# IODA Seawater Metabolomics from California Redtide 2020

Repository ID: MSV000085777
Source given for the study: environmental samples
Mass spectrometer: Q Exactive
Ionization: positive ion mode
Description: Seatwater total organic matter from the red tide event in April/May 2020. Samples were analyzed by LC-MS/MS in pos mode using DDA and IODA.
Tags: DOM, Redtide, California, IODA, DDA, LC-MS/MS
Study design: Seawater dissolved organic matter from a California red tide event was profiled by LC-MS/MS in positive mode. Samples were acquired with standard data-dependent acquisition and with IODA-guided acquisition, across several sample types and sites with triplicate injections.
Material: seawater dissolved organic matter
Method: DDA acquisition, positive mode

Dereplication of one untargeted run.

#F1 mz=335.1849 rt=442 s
m/z 81.0705: 323 = C6H9+ | 93.0704: 242 = C7H9+ | 95.0496: 252 = C6H7O+ | 95.0860: 236 = C7H11+ | 105.0702: 275 = C8H9+ | 107.0859: 310 = C8H11+ | 109.0651: 323 = C7H9O+ | 109.1015: 238 = C8H13+ | 119.0857: 289 = C9H11+ | 121.1013: 242 | 123.0806: 209 = C8H11O+ | 131.0856: 210 | 133.1013: 247 | 135.0804: 232 | 145.1011: 232 | 147.0804: 203 = C10H11O+ | 151.0755: 236 = C9H11O2+ | 157.1010: 226 = C12H13+ | 159.1168: 265 = C12H15+ | 161.0961: 220 = C11H13O+ | 171.1167: 210 = C13H15+ | 173.0960: 224 = C12H13O+ | 187.1116: 237 = C13H15O+ | 215.1068: 223 = C14H15O2+ | 229.1225: 257 = C15H17O2+ | 243.1378: 319 = C16H19O2+ | 257.1172: 264 = C16H17O3+ | 257.1539: 233 = C17H21O2+ | 271.1696: 249 = C18H23O2+ | 275.1280: 352 = C16H19O4+ | 275.1645: 208 = C17H23O3+ | 299.1645: 214 = C19H23O3+ | 303.1597: 223 = C18H23O4+ | 317.1383: 287 | 317.1749: 414 = C19H25O4+ | 335.1843: 999 = C19H27O5+ precursor
-> Composition C19H27O5+; not identified further.
Candidates for C19H26O5 [M+H]+, with the chance of each: 6% C=C(C)C1CC2OCC34OC5OCCC51C23CC1OCC(C)C14O; 4% Penitholabene, C=C1CC(O)C2C(C)=C(O)C(=O)CC2(C)C1CCC(C)=CC(=O)O; 90% other

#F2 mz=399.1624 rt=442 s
m/z 79.0548: 25 = C6H7+ | 81.0705: 28 = C6H9+ | 91.0546: 23 = C7H7+ | 93.0703: 35 = C7H9+ | 95.0497: 29 = C6H7O+ | 95.0860: 31 = C7H11+ | 97.0653: 20 = C6H9O+ | 105.0702: 30 = C8H9+ | 107.0858: 32 = C8H11+ | 109.0651: 29 = C7H9O+ | 109.1014: 22 = C8H13+ | 119.0858: 31 = C9H11+ | 121.0650: 35 = C8H9O+ | 121.1014: 28 | 123.0805: 22 = C8H11O+ | 131.0855: 29 | 133.1012: 30 | 135.0806: 26 | 137.0963: 20 = C9H13O+ | 145.1010: 25 | 147.0806: 25 = C10H11O+ | 149.0961: 24 = C10H13O+ | 151.0755: 28 = C9H11O2+ | 159.1167: 21 = C12H15+ | 161.0960: 23 = C11H13O+ | 163.1119: 24 = C11H15O+ | 164.0704: 30 | 181.1221: 32 = C11H17O2+ | 182.1259: 22 | 195.0630: 75 = C8H12NaO4+ | 209.0784: 270 = C9H14NaO4+ | 213.0732: 239 = C8H14NaO5+ | 295.1149: 361 = C13H20NaO6+ | 299.1098: 136 = C12H20NaO7+ | 364.1822: 21 | 399.1629: 999 = C17H28NaO9+ precursor
-> Likely formula C17H28O9 ([M+Na]+, ion C17H28NaO9+). Likely class: Carboxylic acids and derivatives.
Candidates for C17H28O9 [M+Na]+, with the chance of each: 15% COC(=O)CC(C)OC(=O)CC(C)OC(=O)CC(C)OC(=O)CC(C)O (in silico); 85% other

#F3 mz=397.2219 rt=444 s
m/z 83.0497: 39 | 95.0496: 23 | 97.0652: 21 | 121.1014: 21 | 125.0598: 170 = C7H9O2+ | 149.0596: 24 | 163.1116: 253 = C11H15O+ | 181.1222: 999 = C11H17O2+ | 329.1745: 24
-> Ion formula probably C21H33O7+.

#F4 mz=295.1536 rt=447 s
m/z 81.0704: 273 = C6H9+ | 93.0704: 300 = C7H9+ | 95.0496: 256 = C6H7O+ | 95.0860: 271 = C7H11+ | 105.0703: 364 = C8H9+ | 107.0858: 397 = C8H11+ | 109.0651: 268 = C7H9O+ | 109.1015: 242 = C8H13+ | 119.0857: 428 = C9H11+ | 121.1013: 308 | 123.0807: 344 = C8H11O+ | 131.0857: 260 | 133.1012: 308 | 135.0804: 246 | 147.0804: 465 = C10H11O+ | 147.1168: 270 = C11H15+ | 157.1011: 300 = C12H13+ | 161.0962: 321 = C11H13O+ | 165.0910: 263 = C10H13O2+ | 171.1167: 289 = C13H15+ | 175.0755: 272 = C11H11O2+ | 175.1117: 429 = C12H15O+ | 177.0909: 339 = C11H13O2+ | 179.1066: 266 = C11H15O2+ | 189.1273: 460 = C13H17O+ | 203.1066: 427 = C13H15O2+ | 217.1224: 692 = C14H17O2+ | 221.1167: 297 = C13H17O3+ | 231.1381: 260 = C15H19O2+ | 235.1323: 634 = C14H19O3+ | 245.1175: 365 = C15H17O3+ | 249.1480: 321 = C15H21O3+ | 263.1279: 577 = C15H19O4+ | 277.1437: 416 = C16H21O4+ | 277.1798: 257 | 295.1529: 999 = C16H23O5+ precursor
-> Composition C16H23O5+; not identified further.

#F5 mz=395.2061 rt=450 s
m/z 83.0861: 90 = C6H11+ | 107.0858: 65 = C8H11+ | 111.0807: 42 = C7H11O+ | 149.0596: 91 = C9H9O2+ | 149.0960: 44 = C10H13O+ | 151.0753: 53 = C9H11O2+ | 153.0909: 41 = C9H13O2+ | 161.0959: 37 | 163.0752: 36 | 177.0546: 43 = C10H9O3+ | 191.0702: 286 = C11H11O3+ | 191.1061: 37 | 193.0860: 45 = C11H13O3+ | 217.1221: 38 | 219.0657: 59 = C12H11O4+ | 219.1012: 81 = C13H15O3+ | 233.1169: 79 = C14H17O3+ | 243.1379: 51 = C16H19O2+ | 245.1169: 87 = C15H17O3+ | 257.1535: 60 = C17H21O2+ | 259.1328: 109 = C16H19O3+ | 261.1124: 74 = C15H17O4+ | 261.1484: 161 = C16H21O3+ | 267.1380: 53 = C18H19O2+ | 269.1171: 37 | 275.1636: 51 = C17H23O3+ | 277.1432: 64 = C16H21O4+ | 285.1482: 135 = C18H21O3+ | 287.1276: 215 | 303.1588: 930 = C18H23O4+ | 305.1377: 51 = C17H21O5+ | 317.1746: 36 | 327.1588: 48 = C20H23O4+ | 345.1694: 999 = C20H25O5+ | 363.1801: 153 = C20H27O6+ | 377.1958: 139 = C21H29O6+
-> Likely formula C21H30O7 ([M+H]+, ion C21H31O7+).

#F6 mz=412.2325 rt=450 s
m/z 81.0705: 125 = C6H9+ | 91.0547: 102 = C7H7+ | 93.0704: 117 = C7H9+ | 95.0861: 116 = C7H11+ | 105.0702: 122 = C8H9+ | 107.0860: 138 = C8H11+ | 109.0652: 139 = C7H9O+ | 119.0857: 111 = C9H11+ | 145.0859: 129 | 145.1012: 103 | 149.0599: 114 = C9H9O2+ | 149.0963: 113 = C10H13O+ | 161.0960: 134 = C11H13O+ | 163.0754: 108 = C10H11O2+ | 173.0961: 172 = C12H13O+ | 179.1066: 103 = C11H15O2+ | 181.1219: 106 = C11H17O2+ | 191.0702: 131 = C11H11O3+ | 215.1071: 102 = C14H15O2+ | 233.1166: 114 = C14H17O3+ | 257.1534: 122 | 259.1331: 110 | 285.1486: 332 = C18H21O3+ | 287.1278: 179 | 299.1642: 287 = C19H23O3+ | 303.1586: 512 = C18H23O4+ | 317.1380: 126 = C18H21O5+ | 317.1747: 202 = C19H25O4+ | 327.1588: 215 = C20H23O4+ | 345.1694: 999 = C20H25O5+ | 359.1851: 201 = C21H27O5+ | 363.1420: 113 | 363.1805: 287 = C20H27O6+ | 377.1566: 138 | 377.1976: 466 | 395.1653: 127
-> Likely formula C21H30O7 ([M+NH4]+, ion C21H34NO7+).

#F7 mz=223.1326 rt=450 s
m/z 81.0704: 186 = C6H9+ | 85.0289: 419 | 91.0547: 191 | 93.0704: 265 = C7H9+ | 95.0496: 191 = C6H7O+ | 95.0860: 185 = C7H11+ | 97.0652: 180 = C6H9O+ | 105.0702: 205 = C8H9+ | 107.0858: 482 = C8H11+ | 109.0651: 183 = C7H9O+ | 109.1014: 168 = C8H13+ | 117.0700: 168 = C9H9+ | 119.0857: 257 = C9H11+ | 121.0650: 214 = C8H9O+ | 121.1014: 413 | 123.0806: 220 = C8H11O+ | 125.0962: 171 = C8H13O+ | 131.0855: 198 | 135.0805: 278 | 135.1168: 290 = C10H15+ | 137.0960: 156 = C9H13O+ | 139.1117: 302 | 145.1011: 548 | 149.0598: 164 | 149.0961: 502 = C10H13O+ | 159.1168: 296 = C12H15+ | 163.0753: 347 = C10H11O2+ | 163.1116: 999 = C11H15O+ | 165.0909: 250 = C10H13O2+ | 167.0703: 176 = C9H11O3+ | 177.1273: 420 = C12H17O+ | 181.1221: 153 | 191.0702: 349 | 191.1065: 435 = C12H15O2+ | 205.1221: 562 = C13H17O2+ | 223.1321: 774 = C13H19O3+ precursor
-> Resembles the [M+H]+ spectrum of Eremofortin B (CC(C)=C1CC2(C)C(=CC1=O)C1OC1C(O)C2C, m/z 249.1485); the precursor differs by -C2H2. 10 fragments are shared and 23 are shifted. Ion C13H19O3+, neutral C13H18O3. The link is tentative.

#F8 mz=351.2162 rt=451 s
m/z 81.0704: 192 = C6H9+ | 91.0547: 124 = C7H7+ | 93.0703: 168 = C7H9+ | 95.0496: 185 = C6H7O+ | 95.0860: 169 = C7H11+ | 105.0702: 157 = C8H9+ | 107.0858: 184 = C8H11+ | 109.0651: 430 = C7H9O+ | 109.1015: 185 = C8H13+ | 119.0857: 197 = C9H11+ | 121.0650: 131 = C8H9O+ | 121.1013: 143 | 131.0856: 137 | 133.1011: 199 | 135.0805: 175 | 137.0597: 999 = C8H9O2+ | 139.0752: 124 = C8H11O2+ | 145.1011: 144 | 147.0804: 141 = C10H11O+ | 149.0962: 141 = C10H13O+ | 157.1011: 171 = C12H13+ | 161.0960: 156 = C11H13O+ | 165.1275: 185 = C11H17O+ | 171.1168: 137 = C13H15+ | 175.1117: 577 = C12H15O+ | 193.1222: 989 = C12H17O2+ | 213.1270: 131 | 241.1223: 149 | 255.1378: 132 = C17H19O2+ | 273.1481: 179 = C17H21O3+ | 291.1587: 126 = C17H23O4+ | 301.1428: 156 | 319.1532: 139 | 333.1686: 195 | 333.2055: 154 = C20H29O4+ | 351.2160: 493 = C20H31O5+ precursor
-> Likely formula C20H30O5 ([M+H]+, ion C20H31O5+).
